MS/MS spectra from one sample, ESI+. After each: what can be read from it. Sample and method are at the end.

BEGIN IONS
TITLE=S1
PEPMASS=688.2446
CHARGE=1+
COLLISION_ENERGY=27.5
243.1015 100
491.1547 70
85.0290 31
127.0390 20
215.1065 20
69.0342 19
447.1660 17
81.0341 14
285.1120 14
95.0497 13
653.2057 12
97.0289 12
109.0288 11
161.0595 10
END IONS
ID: Ion C30H42NO17+, likely [M+NH4]+ of C30H38O17; structure open. Estimated probability 0.75.
Peak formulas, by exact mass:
- m/z 69.0342 C4H5O+
- m/z 81.0341 C5H5O+
- m/z 85.0290 C4H5O2+
- m/z 95.0497 C6H7O+
- m/z 97.0289 C5H5O2+
- m/z 109.0288 C6H5O2+
- m/z 127.0390 C6H7O3+
- m/z 161.0595 C10H9O2+
- m/z 215.1065 C14H15O2+
- m/z 243.1015 C15H15O3+
- m/z 285.1120 C17H17O4+
- m/z 447.1660 C23H27O9+
- m/z 491.1547 C24H27O11+

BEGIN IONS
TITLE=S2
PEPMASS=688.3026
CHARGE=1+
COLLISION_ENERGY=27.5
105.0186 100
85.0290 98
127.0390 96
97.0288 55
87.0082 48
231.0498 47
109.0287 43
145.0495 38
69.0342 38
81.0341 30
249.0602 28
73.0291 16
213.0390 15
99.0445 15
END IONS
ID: Ion C28H50NO18+, likely [M+NH4]+ of C28H46O18; structure open. Estimated probability 0.96.
Peak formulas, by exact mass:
- m/z 69.0342 C4H5O+
- m/z 73.0291 C3H5O2+
- m/z 81.0341 C5H5O+
- m/z 85.0290 C4H5O2+
- m/z 87.0082 C3H3O3+
- m/z 97.0288 C5H5O2+
- m/z 99.0445 C5H7O2+
- m/z 105.0186 C3H5O4+
- m/z 109.0287 C6H5O2+
- m/z 127.0390 C6H7O3+
- m/z 145.0495 C6H9O4+
- m/z 213.0390 C9H9O6+
- m/z 231.0498 C9H11O7+
- m/z 249.0602 C9H13O8+

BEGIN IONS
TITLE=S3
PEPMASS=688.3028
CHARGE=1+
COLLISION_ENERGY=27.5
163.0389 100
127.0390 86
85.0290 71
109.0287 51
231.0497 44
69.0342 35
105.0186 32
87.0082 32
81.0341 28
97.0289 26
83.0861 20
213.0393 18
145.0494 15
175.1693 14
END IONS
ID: Ion C28H50NO18+, likely [M+NH4]+ of C28H46O18; structure open. Estimated probability 0.91.
Peak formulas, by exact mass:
- m/z 69.0342 C4H5O+
- m/z 81.0341 C5H5O+
- m/z 83.0861 C6H11+
- m/z 85.0290 C4H5O2+
- m/z 87.0082 C3H3O3+
- m/z 97.0289 C5H5O2+
- m/z 105.0186 C3H5O4+
- m/z 109.0287 C6H5O2+
- m/z 127.0390 C6H7O3+
- m/z 145.0494 C6H9O4+
- m/z 163.0389 C9H7O3+
- m/z 175.1693 C10H23O2+
- m/z 213.0393 C9H9O6+
- m/z 231.0497 C9H11O7+

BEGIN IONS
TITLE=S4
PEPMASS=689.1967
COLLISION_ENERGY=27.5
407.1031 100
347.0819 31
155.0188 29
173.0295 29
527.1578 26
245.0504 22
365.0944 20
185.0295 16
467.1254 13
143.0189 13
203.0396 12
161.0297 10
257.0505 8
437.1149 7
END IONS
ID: Unknown.

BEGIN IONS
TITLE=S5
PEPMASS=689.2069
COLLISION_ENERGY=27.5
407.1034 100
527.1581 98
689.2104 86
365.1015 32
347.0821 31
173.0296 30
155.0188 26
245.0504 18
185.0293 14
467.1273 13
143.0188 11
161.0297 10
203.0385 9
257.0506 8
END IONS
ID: No annotation.

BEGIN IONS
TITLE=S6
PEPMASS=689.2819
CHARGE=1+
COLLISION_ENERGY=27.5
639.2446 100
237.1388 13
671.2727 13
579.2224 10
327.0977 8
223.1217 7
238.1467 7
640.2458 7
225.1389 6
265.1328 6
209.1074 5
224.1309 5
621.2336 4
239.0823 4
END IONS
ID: Ion C36H41N4O10+, likely [M+H]+ of C36H40N4O10; structure open. Likely class: Tetrapyrroles and derivatives. Estimated probability 0.93.
Peak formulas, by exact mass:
- m/z 209.1074 C14H13N2+
- m/z 225.1389 C15H17N2+
- m/z 237.1388 C16H17N2+
- m/z 239.0823 C14H11N2O2+
- m/z 327.0977 C17H15N2O5+
- m/z 579.2224 C32H35O10+
- m/z 621.2336 C35H33N4O7+ loss of CH8O3
- m/z 639.2446 C35H35N4O8+ loss of CH6O2
- m/z 671.2727 C36H39N4O9+ loss of H2O

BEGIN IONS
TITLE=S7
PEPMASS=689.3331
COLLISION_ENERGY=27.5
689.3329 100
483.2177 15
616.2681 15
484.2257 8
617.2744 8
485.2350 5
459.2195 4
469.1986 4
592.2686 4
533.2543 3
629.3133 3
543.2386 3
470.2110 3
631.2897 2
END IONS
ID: Unknown.

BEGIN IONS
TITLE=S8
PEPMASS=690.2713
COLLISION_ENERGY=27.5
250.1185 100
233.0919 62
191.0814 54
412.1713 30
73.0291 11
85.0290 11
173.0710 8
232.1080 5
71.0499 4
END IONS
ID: Not annotated.

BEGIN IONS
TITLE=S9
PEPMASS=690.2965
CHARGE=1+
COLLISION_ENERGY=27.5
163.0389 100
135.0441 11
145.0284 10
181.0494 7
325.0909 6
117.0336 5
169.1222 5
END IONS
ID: Ion C31H48NO16+, likely [M+NH4]+ of C31H44O16; structure open. Estimated probability 0.99.
Ranked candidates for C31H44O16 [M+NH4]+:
- CC(=CCCC(C)CCOC1OC(COC(=O)C=Cc2ccc(O)c(O)c2)C(O)C(O)C1O)C(=O)OC1OC(CO)C(O)C(O)C1O (in silico): 0.13
- something else: 0.87
Peak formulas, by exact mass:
- m/z 117.0336 C8H5O+
- m/z 135.0441 C8H7O2+
- m/z 145.0284 C9H5O2+
- m/z 163.0389 C9H7O3+
- m/z 169.1222 C10H17O2+
- m/z 181.0494 C9H9O4+

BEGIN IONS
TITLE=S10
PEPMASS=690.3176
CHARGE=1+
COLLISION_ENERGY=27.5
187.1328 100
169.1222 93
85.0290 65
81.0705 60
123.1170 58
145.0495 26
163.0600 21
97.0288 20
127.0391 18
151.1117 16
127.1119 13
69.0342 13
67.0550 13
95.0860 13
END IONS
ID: Ion C28H52NO18+, likely [M+NH4]+ of C28H48O18; structure open. Estimated probability 0.99.
Peak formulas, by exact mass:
- m/z 67.0550 C5H7+
- m/z 69.0342 C4H5O+
- m/z 81.0705 C6H9+
- m/z 85.0290 C4H5O2+
- m/z 95.0860 C7H11+
- m/z 97.0288 C5H5O2+
- m/z 123.1170 C9H15+
- m/z 127.0391 C6H7O3+
- m/z 127.1119 C8H15O+
- m/z 145.0495 C6H9O4+
- m/z 151.1117 C10H15O+
- m/z 163.0600 C6H11O5+
- m/z 169.1222 C10H17O2+
- m/z 187.1328 C10H19O3+

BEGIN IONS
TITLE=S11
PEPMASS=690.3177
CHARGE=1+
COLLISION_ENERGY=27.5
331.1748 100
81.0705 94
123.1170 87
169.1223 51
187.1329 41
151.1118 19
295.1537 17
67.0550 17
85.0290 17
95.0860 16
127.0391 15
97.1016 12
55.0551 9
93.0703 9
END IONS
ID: Ion C28H52NO18+, likely [M+NH4]+ of C28H48O18; structure open. Estimated probability 0.96.
Peak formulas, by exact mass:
- m/z 55.0551 C4H7+
- m/z 67.0550 C5H7+
- m/z 81.0705 C6H9+
- m/z 85.0290 C4H5O2+
- m/z 93.0703 C7H9+
- m/z 95.0860 C7H11+
- m/z 97.1016 C7H13+
- m/z 123.1170 C9H15+
- m/z 127.0391 C6H7O3+
- m/z 151.1118 C10H15O+
- m/z 169.1223 C10H17O2+
- m/z 187.1329 C10H19O3+
- m/z 295.1537 C16H23O5+
- m/z 331.1748 C16H27O7+

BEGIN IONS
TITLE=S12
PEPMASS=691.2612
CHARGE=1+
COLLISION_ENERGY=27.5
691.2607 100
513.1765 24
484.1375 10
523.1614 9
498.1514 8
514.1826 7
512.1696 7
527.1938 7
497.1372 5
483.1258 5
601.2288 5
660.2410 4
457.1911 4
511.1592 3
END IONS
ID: Formula C37H32F2N8O4 ([M+H]+), rings plus double bonds: 25. No structure assigned.
Peak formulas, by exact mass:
- m/z 511.1592 C29H21F2N4O3+
- m/z 512.1696 C32H20F2N5+
- m/z 660.2410 C36H30F2N8O3+•
- m/z 691.2607 C37H33F2N8O4+ precursor

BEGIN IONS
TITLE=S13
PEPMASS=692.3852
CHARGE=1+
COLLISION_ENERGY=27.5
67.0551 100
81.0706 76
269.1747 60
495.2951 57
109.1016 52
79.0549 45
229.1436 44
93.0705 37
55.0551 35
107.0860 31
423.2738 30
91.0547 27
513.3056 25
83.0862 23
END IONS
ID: Ion C33H58NO14+, likely [M+NH4]+ of C33H54O14; structure open. Estimated probability 0.95.
Peak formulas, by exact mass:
- m/z 55.0551 C4H7+
- m/z 67.0551 C5H7+
- m/z 79.0549 C6H7+
- m/z 81.0706 C6H9+
- m/z 83.0862 C6H11+
- m/z 91.0547 C7H7+
- m/z 93.0705 C7H9+
- m/z 107.0860 C8H11+
- m/z 109.1016 C8H13+
- m/z 229.1436 C12H21O4+
- m/z 269.1747 C15H25O4+
- m/z 423.2738 C24H39O6+
- m/z 495.2951 C27H43O8+
- m/z 513.3056 C27H45O9+

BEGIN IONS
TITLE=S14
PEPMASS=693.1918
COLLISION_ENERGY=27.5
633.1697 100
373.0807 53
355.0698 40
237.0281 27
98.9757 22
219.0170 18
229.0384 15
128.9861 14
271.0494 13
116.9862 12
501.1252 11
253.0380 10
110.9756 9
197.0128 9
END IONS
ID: No confident match or formula.

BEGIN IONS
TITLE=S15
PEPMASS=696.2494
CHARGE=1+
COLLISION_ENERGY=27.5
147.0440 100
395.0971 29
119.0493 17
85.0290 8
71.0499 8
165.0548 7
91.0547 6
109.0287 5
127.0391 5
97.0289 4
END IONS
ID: Ion C32H42NO16+, likely [M+NH4]+ of C32H38O16; structure open. Likely class: Cinnamic acids and derivatives. Estimated probability 0.98.
Peak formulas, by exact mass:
- m/z 71.0499 C4H7O+
- m/z 85.0290 C4H5O2+
- m/z 91.0547 C7H7+
- m/z 97.0289 C5H5O2+
- m/z 109.0287 C6H5O2+
- m/z 119.0493 C8H7O+
- m/z 127.0391 C6H7O3+
- m/z 147.0440 C9H7O2+
- m/z 165.0548 C9H9O3+
- m/z 395.0971 C18H19O10+

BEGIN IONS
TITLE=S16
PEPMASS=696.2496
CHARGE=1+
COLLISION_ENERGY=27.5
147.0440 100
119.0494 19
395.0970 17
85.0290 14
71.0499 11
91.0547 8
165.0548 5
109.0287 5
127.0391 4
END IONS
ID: Ion C32H42NO16+, likely [M+NH4]+ of C32H38O16; structure open. Likely class: Cinnamic acids and derivatives. Estimated probability 0.97.
Peak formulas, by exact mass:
- m/z 71.0499 C4H7O+
- m/z 85.0290 C4H5O2+
- m/z 91.0547 C7H7+
- m/z 109.0287 C6H5O2+
- m/z 119.0494 C8H7O+
- m/z 127.0391 C6H7O3+
- m/z 147.0440 C9H7O2+
- m/z 165.0548 C9H9O3+
- m/z 395.0970 C18H19O10+

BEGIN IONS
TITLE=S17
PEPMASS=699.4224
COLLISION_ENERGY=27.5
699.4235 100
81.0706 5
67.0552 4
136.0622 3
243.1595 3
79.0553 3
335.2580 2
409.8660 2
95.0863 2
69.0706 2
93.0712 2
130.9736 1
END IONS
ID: Not annotated.

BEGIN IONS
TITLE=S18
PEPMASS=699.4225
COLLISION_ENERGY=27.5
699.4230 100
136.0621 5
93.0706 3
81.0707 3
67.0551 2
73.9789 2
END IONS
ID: Unassigned.

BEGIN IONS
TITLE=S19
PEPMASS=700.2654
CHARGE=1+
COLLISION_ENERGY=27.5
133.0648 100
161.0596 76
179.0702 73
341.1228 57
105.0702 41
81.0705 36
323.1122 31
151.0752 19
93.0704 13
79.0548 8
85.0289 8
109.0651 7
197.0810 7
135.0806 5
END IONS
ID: Best ion formula, uncertain: C28H46NO19+. Estimated probability 0.89.
Peak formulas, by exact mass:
- m/z 79.0548 C6H7+
- m/z 81.0705 C6H9+
- m/z 85.0289 C4H5O2+
- m/z 93.0704 C7H9+
- m/z 105.0702 C8H9+
- m/z 109.0651 C7H9O+
- m/z 133.0648 C9H9O+
- m/z 135.0806 C9H11O+
- m/z 151.0752 C9H11O2+
- m/z 161.0596 C10H9O2+
- m/z 179.0702 C10H11O3+
- m/z 197.0810 C10H13O4+
- m/z 323.1122 C16H19O7+
- m/z 341.1228 C16H21O8+

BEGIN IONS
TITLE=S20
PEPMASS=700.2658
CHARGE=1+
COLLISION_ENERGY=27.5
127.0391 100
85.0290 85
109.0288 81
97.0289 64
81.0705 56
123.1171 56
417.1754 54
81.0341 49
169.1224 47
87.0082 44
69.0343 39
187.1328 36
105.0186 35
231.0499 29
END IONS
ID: Best ion formula, uncertain: C28H46NO19+. Estimated probability 0.68.
Peak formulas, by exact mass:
- m/z 69.0343 C4H5O+
- m/z 81.0341 C5H5O+
- m/z 81.0705 C6H9+
- m/z 85.0290 C4H5O2+
- m/z 87.0082 C3H3O3+
- m/z 97.0289 C5H5O2+
- m/z 105.0186 C3H5O4+
- m/z 109.0288 C6H5O2+
- m/z 123.1171 C9H15+
- m/z 127.0391 C6H7O3+
- m/z 169.1224 C10H17O2+
- m/z 187.1328 C10H19O3+
- m/z 231.0499 C9H11O7+
- m/z 417.1754 C19H29O10+

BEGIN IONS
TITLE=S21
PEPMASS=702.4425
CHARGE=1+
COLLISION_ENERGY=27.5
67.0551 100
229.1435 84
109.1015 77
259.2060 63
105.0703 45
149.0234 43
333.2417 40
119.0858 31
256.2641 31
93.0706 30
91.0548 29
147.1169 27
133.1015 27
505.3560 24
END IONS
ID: The ion is C36H64NO12+. Estimated probability 0.96.
Peak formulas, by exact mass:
- m/z 67.0551 C5H7+
- m/z 91.0548 C7H7+
- m/z 93.0706 C7H9+
- m/z 105.0703 C8H9+
- m/z 109.1015 C8H13+
- m/z 119.0858 C9H11+
- m/z 133.1015 C10H13+
- m/z 147.1169 C11H15+
- m/z 149.0234 C8H5O3+
- m/z 229.1435 C12H21O4+
- m/z 256.2641 C16H34NO+
- m/z 259.2060 C18H27O+
- m/z 505.3560 C33H47NO3+•

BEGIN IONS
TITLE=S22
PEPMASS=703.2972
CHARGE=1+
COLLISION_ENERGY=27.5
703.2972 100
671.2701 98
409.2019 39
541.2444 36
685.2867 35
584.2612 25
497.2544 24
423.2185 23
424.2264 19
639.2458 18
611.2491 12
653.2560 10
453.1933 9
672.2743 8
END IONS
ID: Best formula C35H41F3N4O8 as [M+H]+; not identified further.
Peak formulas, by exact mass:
- m/z 653.2560 C34H37F2N3O8+•
- m/z 671.2701 C34H38F3N4O7+ loss of CH4O
- m/z 685.2867 C35H40F3N4O7+ loss of H2O
- m/z 703.2972 C35H42F3N4O8+ precursor

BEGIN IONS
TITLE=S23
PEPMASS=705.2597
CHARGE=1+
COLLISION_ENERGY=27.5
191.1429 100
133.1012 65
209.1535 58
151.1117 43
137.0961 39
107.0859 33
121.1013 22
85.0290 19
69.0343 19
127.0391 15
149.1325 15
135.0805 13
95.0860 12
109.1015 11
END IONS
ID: The ion is C31H45O18+. Likely class: Fatty Acyls. Estimated probability 0.95.
Peak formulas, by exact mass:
- m/z 69.0343 C4H5O+
- m/z 85.0290 C4H5O2+
- m/z 95.0860 C7H11+
- m/z 107.0859 C8H11+
- m/z 109.1015 C8H13+
- m/z 121.1013 C9H13+
- m/z 127.0391 C6H7O3+
- m/z 133.1012 C10H13+
- m/z 135.0805 C9H11O+
- m/z 137.0961 C9H13O+
- m/z 149.1325 C11H17+
- m/z 151.1117 C10H15O+
- m/z 191.1429 C13H19O+
- m/z 209.1535 C13H21O2+

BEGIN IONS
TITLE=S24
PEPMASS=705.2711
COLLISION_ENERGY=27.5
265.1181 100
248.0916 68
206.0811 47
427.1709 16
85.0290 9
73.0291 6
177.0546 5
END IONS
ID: Unassigned.

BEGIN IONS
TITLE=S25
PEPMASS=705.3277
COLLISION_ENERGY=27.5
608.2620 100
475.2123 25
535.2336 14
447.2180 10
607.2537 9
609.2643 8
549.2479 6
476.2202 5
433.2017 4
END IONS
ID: No annotation.

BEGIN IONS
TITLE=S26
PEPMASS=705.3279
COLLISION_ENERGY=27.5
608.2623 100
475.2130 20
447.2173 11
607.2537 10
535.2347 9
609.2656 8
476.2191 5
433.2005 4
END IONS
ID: Not annotated.

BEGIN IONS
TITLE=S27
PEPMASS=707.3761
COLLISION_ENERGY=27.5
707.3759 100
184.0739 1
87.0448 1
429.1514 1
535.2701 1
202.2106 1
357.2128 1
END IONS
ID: Unassigned.

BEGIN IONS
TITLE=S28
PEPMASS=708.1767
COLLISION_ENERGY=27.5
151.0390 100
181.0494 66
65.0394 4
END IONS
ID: Not annotated.

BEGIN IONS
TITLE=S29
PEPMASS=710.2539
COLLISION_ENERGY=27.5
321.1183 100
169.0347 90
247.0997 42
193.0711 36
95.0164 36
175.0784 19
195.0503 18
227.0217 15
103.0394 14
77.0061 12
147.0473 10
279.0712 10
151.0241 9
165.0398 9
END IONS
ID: Unassigned.

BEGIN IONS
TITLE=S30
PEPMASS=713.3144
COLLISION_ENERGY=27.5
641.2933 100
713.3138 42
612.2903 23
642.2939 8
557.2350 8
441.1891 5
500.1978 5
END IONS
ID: Unknown.

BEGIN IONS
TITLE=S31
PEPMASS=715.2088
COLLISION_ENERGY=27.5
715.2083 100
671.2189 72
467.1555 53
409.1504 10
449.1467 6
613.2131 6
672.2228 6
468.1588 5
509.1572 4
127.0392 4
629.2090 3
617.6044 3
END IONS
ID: No annotation.

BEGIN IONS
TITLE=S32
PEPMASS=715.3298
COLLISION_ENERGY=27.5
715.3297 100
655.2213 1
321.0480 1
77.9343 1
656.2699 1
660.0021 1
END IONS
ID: Unassigned.

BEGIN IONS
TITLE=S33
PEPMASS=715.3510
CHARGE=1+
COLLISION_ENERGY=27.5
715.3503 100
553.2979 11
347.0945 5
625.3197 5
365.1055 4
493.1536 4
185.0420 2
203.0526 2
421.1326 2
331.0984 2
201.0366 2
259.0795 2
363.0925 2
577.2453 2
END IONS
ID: Ion C33H56NaO15+, likely [M+Na]+ of C33H56O15; structure open. Estimated probability 0.91.
Peak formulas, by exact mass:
- m/z 185.0420 C6H10NaO5+
- m/z 201.0366 C6H10NaO6+
- m/z 203.0526 C6H12NaO6+
- m/z 259.0795 C9H16NaO7+
- m/z 347.0945 C12H20NaO10+
- m/z 363.0925 C14H19O11+
- m/z 365.1055 C12H22NaO11+
- m/z 421.1326 C15H26NaO12+
- m/z 493.1536 C18H30NaO14+
- m/z 553.2979 C27H46NaO10+
- m/z 625.3197 C30H50NaO12+ loss of C3H6O3
- m/z 715.3503 C33H56NaO15+ precursor

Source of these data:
Organism listed for the study: Leonurus japonicus
Mass spectrometer: Q Exactive
Project: Reference metabolome of Leonurus japonicus, several tissues, redundant spectra removed
